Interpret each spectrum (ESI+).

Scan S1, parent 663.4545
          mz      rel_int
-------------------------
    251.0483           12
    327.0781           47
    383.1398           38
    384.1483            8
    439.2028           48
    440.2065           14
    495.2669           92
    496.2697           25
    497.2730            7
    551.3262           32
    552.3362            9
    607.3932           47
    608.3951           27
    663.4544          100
C42H63O4P, seen as [M+H]+. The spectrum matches Tris(2,4-di-tert-butylphenyl)phosphate, CC(C)(C)c1ccc(OP(=O)(Oc2ccc(C(C)(C)C)cc2C(C)(C)C)Oc2ccc(C(C)(C)C)cc2C(C)(C)C)c(C(C)(C)C)c1 (MSI level 2). A positional isomer or stereoisomer could give the same spectrum. Class: Organic acids and derivatives / Organic phosphoric acids and derivatives. It comes off at 846 s.
Assigned peaks: 663.4544 = precursor; 608.3951 = C38H57O4P+•; 552.3362 = C34H49O4P+•; 551.3262 = C34H48O4P+; 495.2669 = C30H40O4P+; 439.2028 = C26H32O4P+; 383.1398 = C22H24O4P+

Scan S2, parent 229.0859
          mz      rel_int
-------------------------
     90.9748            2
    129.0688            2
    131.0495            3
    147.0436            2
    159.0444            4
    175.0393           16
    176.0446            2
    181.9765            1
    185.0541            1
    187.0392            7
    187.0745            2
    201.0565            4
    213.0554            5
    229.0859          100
Ion C14H13O3+, likely [M+H]+ of C14H12O3; structure open. Confidence 0.94. It comes off at 874 s.
Structure candidates for C14H12O3 [M+H]+, most likely first: 0.19 Seselin, CC1(C)C=Cc2c(ccc3ccc(=O)oc23)O1; 0.11 Xanthyletin, CC1(C)C=Cc2cc3ccc(=O)oc3cc2O1; 0.70 other
Assigned peaks: 229.0859 = precursor; 187.0745 = C12H11O2+ (C2H2O lost); 187.0392 = C11H7O3+ (C3H6 lost); 175.0393 = C10H7O3+ (C4H6 lost); 159.0444 = C10H7O2+ (C4H6O lost); 147.0436 = C9H7O2+ (C5H6O lost); 131.0495 = C9H7O+ (C5H6O2 lost); 129.0688 = C10H9+

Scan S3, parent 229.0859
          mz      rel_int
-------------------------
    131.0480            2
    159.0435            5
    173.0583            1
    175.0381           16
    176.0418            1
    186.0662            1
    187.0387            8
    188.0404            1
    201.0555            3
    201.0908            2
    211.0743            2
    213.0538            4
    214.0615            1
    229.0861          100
Composition C14H13O3+; not identified further. Confidence 1.00. It comes off at 875 s.
Assigned peaks: 229.0861 = precursor; 213.0538 = C13H9O3+ (CH4 lost); 211.0743 = C14H11O2+ (H2O lost); 201.0908 = C13H13O2+ (CO lost); 187.0387 = C11H7O3+ (C3H6 lost); 175.0381 = C10H7O3+ (C4H6 lost); 159.0435 = C10H7O2+ (C4H6O lost); 131.0480 = C9H7O+ (C5H6O2 lost)

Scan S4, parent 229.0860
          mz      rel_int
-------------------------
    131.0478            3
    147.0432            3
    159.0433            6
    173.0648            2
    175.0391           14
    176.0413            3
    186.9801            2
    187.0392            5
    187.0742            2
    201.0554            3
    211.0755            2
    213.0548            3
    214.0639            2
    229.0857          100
Ion C14H13O3+, likely [M+H]+ of C14H12O3; structure open. Confidence 0.96. It comes off at 876 s.
Structure candidates for C14H12O3 [M+H]+, most likely first: 0.19 Seselin, CC1(C)C=Cc2c(ccc3ccc(=O)oc23)O1; 0.11 Xanthyletin, CC1(C)C=Cc2cc3ccc(=O)oc3cc2O1; 0.70 other
Assigned peaks: 229.0857 = precursor; 213.0548 = C13H9O3+ (CH4 lost); 211.0755 = C14H11O2+ (H2O lost); 187.0742 = C12H11O2+ (C2H2O lost); 187.0392 = C11H7O3+ (C3H6 lost); 175.0391 = C10H7O3+ (C4H6 lost); 159.0433 = C10H7O2+ (C4H6O lost); 147.0432 = C9H7O2+ (C5H6O lost)

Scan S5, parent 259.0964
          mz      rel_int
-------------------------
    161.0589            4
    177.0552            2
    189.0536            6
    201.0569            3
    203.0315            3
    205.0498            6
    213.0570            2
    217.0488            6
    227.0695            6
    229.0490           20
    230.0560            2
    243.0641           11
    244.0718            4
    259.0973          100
Ion C15H15O4+, likely [M+H]+ of C15H14O4; structure open. Class: Coumarins and derivatives. Confidence 0.89. It comes off at 877 s.
Structure candidates for C15H14O4 [M+H]+, most likely first: 0.24 Xanthoxyletin, COc1c2c(cc3oc(=O)ccc13)OC(C)(C)C=C2; 0.07 5-Methoxyseselin, COc1cc2c(c3oc(=O)ccc13)C=CC(C)(C)O2; 0.69 other
Assigned peaks: 259.0973 = precursor; 244.0718 = C14H12O4+•; 243.0641 = C14H11O4+ (CH4 lost); 229.0490 = C13H9O4+ (C2H6 lost); 227.0695 = C14H11O3+ (CH4O lost); 217.0488 = C12H9O4+ (C3H6 lost); 205.0498 = C11H9O4+ (C4H6 lost); 189.0536 = C11H9O3+ (C4H6O lost); 177.0552 = C10H9O3+ (C5H6O lost); 161.0589 = C10H9O2+ (C5H6O2 lost)

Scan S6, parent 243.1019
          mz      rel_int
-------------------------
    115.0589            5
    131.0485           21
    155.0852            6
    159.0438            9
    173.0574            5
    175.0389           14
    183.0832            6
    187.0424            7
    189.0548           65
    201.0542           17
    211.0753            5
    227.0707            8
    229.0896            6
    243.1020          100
Composition C15H15O3+; not identified further. Class: Coumarins and derivatives. Confidence 1.00. It comes off at 878 s.
Assigned peaks: 243.1020 = precursor; 227.0707 = C14H11O3+ (CH4 lost); 211.0753 = C14H11O2+ (CH4O lost); 201.0542 = C12H9O3+ (C3H6 lost); 189.0548 = C11H9O3+ (C4H6 lost); 175.0389 = C10H7O3+ (C5H8 lost); 159.0438 = C10H7O2+ (C5H8O lost); 155.0852 = C12H11+ (C3H4O3 lost); 131.0485 = C9H7O+

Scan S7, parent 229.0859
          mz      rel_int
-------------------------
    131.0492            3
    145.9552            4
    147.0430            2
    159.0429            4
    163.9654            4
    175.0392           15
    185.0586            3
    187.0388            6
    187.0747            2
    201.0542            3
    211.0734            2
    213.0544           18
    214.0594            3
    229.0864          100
Ion C14H13O3+, likely [M+H]+ of C14H12O3; structure open. Confidence 0.95. It comes off at 880 s.
Structure candidates for C14H12O3 [M+H]+, most likely first: 0.19 Seselin, CC1(C)C=Cc2c(ccc3ccc(=O)oc23)O1; 0.11 Xanthyletin, CC1(C)C=Cc2cc3ccc(=O)oc3cc2O1; 0.70 other
Assigned peaks: 229.0864 = precursor; 213.0544 = C13H9O3+ (CH4 lost); 201.0542 = C12H9O3+ (C2H4 lost); 187.0747 = C12H11O2+ (C2H2O lost); 187.0388 = C11H7O3+ (C3H6 lost); 185.0586 = C12H9O2+ (C2H4O lost); 175.0392 = C10H7O3+ (C4H6 lost); 159.0429 = C10H7O2+ (C4H6O lost); 147.0430 = C9H7O2+ (C5H6O lost); 131.0492 = C9H7O+ (C5H6O2 lost)

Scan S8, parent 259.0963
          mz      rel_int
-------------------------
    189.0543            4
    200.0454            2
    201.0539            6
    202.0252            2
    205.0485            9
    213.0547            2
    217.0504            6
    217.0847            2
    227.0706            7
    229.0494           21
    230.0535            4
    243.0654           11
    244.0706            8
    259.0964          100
Ion C15H15O4+, likely [M+H]+ of C15H14O4; structure open. Class: Coumarins and derivatives. Confidence 0.90. It comes off at 881 s.
Structure candidates for C15H14O4 [M+H]+, most likely first: 0.24 Xanthoxyletin, COc1c2c(cc3oc(=O)ccc13)OC(C)(C)C=C2; 0.07 5-Methoxyseselin, COc1cc2c(c3oc(=O)ccc13)C=CC(C)(C)O2; 0.69 other
Assigned peaks: 259.0964 = precursor; 243.0654 = C14H11O4+ (CH4 lost); 229.0494 = C13H9O4+ (C2H6 lost); 227.0706 = C14H11O3+ (CH4O lost); 217.0847 = C13H13O3+ (C2H2O lost); 213.0547 = C13H9O3+ (C2H6O lost); 205.0485 = C11H9O4+ (C4H6 lost); 202.0252 = C11H6O4+•; 201.0539 = C12H9O3+ (C3H6O lost); 189.0543 = C11H9O3+ (C4H6O lost)

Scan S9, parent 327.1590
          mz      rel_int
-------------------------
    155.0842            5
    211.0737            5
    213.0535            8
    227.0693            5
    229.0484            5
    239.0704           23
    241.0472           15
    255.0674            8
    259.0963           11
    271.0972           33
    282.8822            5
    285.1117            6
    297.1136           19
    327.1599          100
Ion C20H23O4+, likely [M+H]+ of C20H22O4; structure open. Confidence 0.97. It comes off at 885 s.
Structure candidates for C20H22O4 [M+H]+, most likely first: 0.29 Dentatin, C=CC(C)(C)c1c2c(c(OC)c3ccc(=O)oc13)C=CC(C)(C)O2; 0.17 C=CC(C)(C)c1c(OC)c2c(c3ccc(=O)oc13)OC(C)(C)C=C2; 0.54 other
Assigned peaks: 327.1599 = precursor; 285.1117 = C17H17O4+ (C3H6 lost); 271.0972 = C16H15O4+ (C4H8 lost); 259.0963 = C15H15O4+ (C5H8 lost); 239.0704 = C15H11O3+ (C5H12O lost); 229.0484 = C13H9O4+ (C7H14 lost); 227.0693 = C14H11O3+; 213.0535 = C13H9O3+; 155.0842 = C12H11+

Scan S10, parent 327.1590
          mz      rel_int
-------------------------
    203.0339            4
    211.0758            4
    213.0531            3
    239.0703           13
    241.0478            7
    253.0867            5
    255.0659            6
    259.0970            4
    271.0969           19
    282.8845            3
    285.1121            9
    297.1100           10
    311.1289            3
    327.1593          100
Composition C20H23O4+; not identified further. Confidence 1.00. It comes off at 886 s.
Assigned peaks: 327.1593 = precursor; 297.1100 = C18H17O4+ (C2H6 lost); 285.1121 = C17H17O4+ (C3H6 lost); 271.0969 = C16H15O4+ (C4H8 lost); 259.0970 = C15H15O4+ (C5H8 lost); 255.0659 = C15H11O4+ (C5H12 lost); 241.0478 = C14H9O4+ (C6H14 lost); 239.0703 = C15H11O3+ (C5H12O lost); 213.0531 = C13H9O3+; 211.0758 = C14H11O2+; 203.0339 = C11H7O4+

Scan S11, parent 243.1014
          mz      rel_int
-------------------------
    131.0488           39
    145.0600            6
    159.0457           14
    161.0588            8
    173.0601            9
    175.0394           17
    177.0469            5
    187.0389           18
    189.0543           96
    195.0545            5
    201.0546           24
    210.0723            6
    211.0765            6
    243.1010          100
Composition C15H15O3+; not identified further. Class: Coumarins and derivatives. Confidence 1.00. It comes off at 887 s.
Assigned peaks: 243.1010 = precursor; 201.0546 = C12H9O3+ (C3H6 lost); 189.0543 = C11H9O3+ (C4H6 lost); 187.0389 = C11H7O3+ (C4H8 lost); 175.0394 = C10H7O3+ (C5H8 lost); 173.0601 = C11H9O2+ (C4H6O lost); 161.0588 = C10H9O2+ (C5H6O lost); 131.0488 = C9H7O+

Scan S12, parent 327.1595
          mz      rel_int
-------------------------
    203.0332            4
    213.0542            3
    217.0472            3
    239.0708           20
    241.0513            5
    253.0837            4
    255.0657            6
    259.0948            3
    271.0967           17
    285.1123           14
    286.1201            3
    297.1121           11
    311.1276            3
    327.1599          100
Ion C20H23O4+, likely [M+H]+ of C20H22O4; structure open. Confidence 0.98. It comes off at 888 s.
Structure candidates for C20H22O4 [M+H]+, most likely first: 0.29 Dentatin, C=CC(C)(C)c1c2c(c(OC)c3ccc(=O)oc13)C=CC(C)(C)O2; 0.17 C=CC(C)(C)c1c(OC)c2c(c3ccc(=O)oc13)OC(C)(C)C=C2; 0.54 other
Assigned peaks: 327.1599 = precursor; 311.1276 = C19H19O4+ (CH4 lost); 297.1121 = C18H17O4+ (C2H6 lost); 286.1201 = C17H18O4+•; 285.1123 = C17H17O4+ (C3H6 lost); 271.0967 = C16H15O4+ (C4H8 lost); 259.0948 = C15H15O4+ (C5H8 lost); 255.0657 = C15H11O4+ (C5H12 lost); 239.0708 = C15H11O3+ (C5H12O lost); 213.0542 = C13H9O3+; 203.0332 = C11H7O4+

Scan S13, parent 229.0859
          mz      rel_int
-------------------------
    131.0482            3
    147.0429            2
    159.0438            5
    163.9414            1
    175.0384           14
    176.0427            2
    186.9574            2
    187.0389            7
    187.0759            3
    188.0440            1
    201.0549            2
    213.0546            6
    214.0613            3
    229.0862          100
Composition C14H13O3+; not identified further. Class: Coumarins and derivatives. Confidence 1.00. It comes off at 890 s.
Assigned peaks: 229.0862 = precursor; 214.0613 = C13H10O3+•; 213.0546 = C13H9O3+ (CH4 lost); 201.0549 = C12H9O3+ (C2H4 lost); 187.0759 = C12H11O2+ (C2H2O lost); 187.0389 = C11H7O3+ (C3H6 lost); 175.0384 = C10H7O3+ (C4H6 lost); 159.0438 = C10H7O2+ (C4H6O lost); 147.0429 = C9H7O2+ (C5H6O lost); 131.0482 = C9H7O+ (C5H6O2 lost)

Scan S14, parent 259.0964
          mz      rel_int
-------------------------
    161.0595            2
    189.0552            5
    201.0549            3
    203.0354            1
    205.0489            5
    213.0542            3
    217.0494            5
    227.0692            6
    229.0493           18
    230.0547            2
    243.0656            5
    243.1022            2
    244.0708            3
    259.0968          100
Composition C15H15O4+; not identified further. Class: Coumarins and derivatives. Confidence 1.00. It comes off at 895 s.
Assigned peaks: 259.0968 = precursor; 243.0656 = C14H11O4+ (CH4 lost); 229.0493 = C13H9O4+ (C2H6 lost); 227.0692 = C14H11O3+ (CH4O lost); 217.0494 = C12H9O4+ (C3H6 lost); 213.0542 = C13H9O3+ (C2H6O lost); 205.0489 = C11H9O4+ (C4H6 lost); 201.0549 = C12H9O3+ (C3H6O lost); 161.0595 = C10H9O2+ (C5H6O2 lost)

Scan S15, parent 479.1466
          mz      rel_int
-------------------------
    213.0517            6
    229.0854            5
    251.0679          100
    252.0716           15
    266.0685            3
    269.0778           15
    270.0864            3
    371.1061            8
Composition C28H24NaO6+; not identified further. Class: Coumarins and derivatives. Confidence 0.99. It comes off at 895 s.
Assigned peaks: 371.1061 = C27H15O2+; 269.0778 = C14H14NaO4+; 251.0679 = C14H12NaO3+; 229.0854 = C14H13O3+; 213.0517 = C11H10NaO3+

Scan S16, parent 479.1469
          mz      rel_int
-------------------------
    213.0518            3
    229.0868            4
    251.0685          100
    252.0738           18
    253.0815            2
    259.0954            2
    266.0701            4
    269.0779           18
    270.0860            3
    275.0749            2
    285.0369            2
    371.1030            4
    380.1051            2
Composition C28H24NaO6+; not identified further. Class: Coumarins and derivatives. Confidence 0.99. It comes off at 896 s.
Assigned peaks: 371.1030 = C25H16NaO2+; 269.0779 = C14H14NaO4+

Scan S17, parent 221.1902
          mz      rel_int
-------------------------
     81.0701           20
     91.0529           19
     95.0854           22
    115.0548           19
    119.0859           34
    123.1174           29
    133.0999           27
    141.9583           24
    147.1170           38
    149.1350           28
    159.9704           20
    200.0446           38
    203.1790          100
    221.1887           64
Ion C15H25O+, likely [M+H]+ of C15H24O; structure open. Class: Prenol lipids. Confidence 0.95. It comes off at 897 s.
Assigned peaks: 221.1887 = precursor; 203.1790 = C15H23+ (H2O lost); 147.1170 = C11H15+ (C4H10O lost); 133.0999 = C10H13+ (C5H12O lost); 123.1174 = C9H15+ (C6H10O lost); 119.0859 = C9H11+; 95.0854 = C7H11+; 81.0701 = C6H9+

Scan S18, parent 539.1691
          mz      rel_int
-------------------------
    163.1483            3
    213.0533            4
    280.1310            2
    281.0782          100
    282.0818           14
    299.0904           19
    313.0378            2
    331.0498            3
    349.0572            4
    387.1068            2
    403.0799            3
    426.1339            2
Composition C30H28NaO8+; not identified further. Confidence 0.99. It comes off at 899 s.
Assigned peaks: 299.0904 = C17H15O5+; 281.0782 = C15H14NaO4+

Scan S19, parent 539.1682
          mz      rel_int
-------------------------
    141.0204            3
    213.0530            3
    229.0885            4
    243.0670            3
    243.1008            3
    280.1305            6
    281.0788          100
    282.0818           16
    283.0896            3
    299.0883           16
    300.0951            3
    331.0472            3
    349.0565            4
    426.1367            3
Composition C30H28NaO8+; not identified further. Confidence 0.99. It comes off at 900 s.
Assigned peaks: 299.0883 = C15H16NaO5+; 281.0788 = C15H14NaO4+

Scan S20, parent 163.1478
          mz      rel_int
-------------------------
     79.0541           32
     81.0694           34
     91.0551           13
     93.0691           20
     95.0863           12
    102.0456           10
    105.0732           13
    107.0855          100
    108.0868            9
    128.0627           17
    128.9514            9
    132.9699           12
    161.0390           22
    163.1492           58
Composition C12H19+; not identified further. Confidence 0.99. It comes off at 901 s.
Assigned peaks: 163.1492 = precursor; 107.0855 = C8H11+ (C4H8 lost); 95.0863 = C7H11+ (C5H8 lost); 93.0691 = C7H9+ (C5H10 lost); 81.0694 = C6H9+ (C6H10 lost); 79.0541 = C6H7+ (C6H12 lost)

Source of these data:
Sample origin: Citrus sinensis
Instrument: maXis 4G
Preparation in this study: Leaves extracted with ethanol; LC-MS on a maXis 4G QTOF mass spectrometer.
Material: leaf
Method: maXis 4G LC-MS
Extract: ethanol
Title: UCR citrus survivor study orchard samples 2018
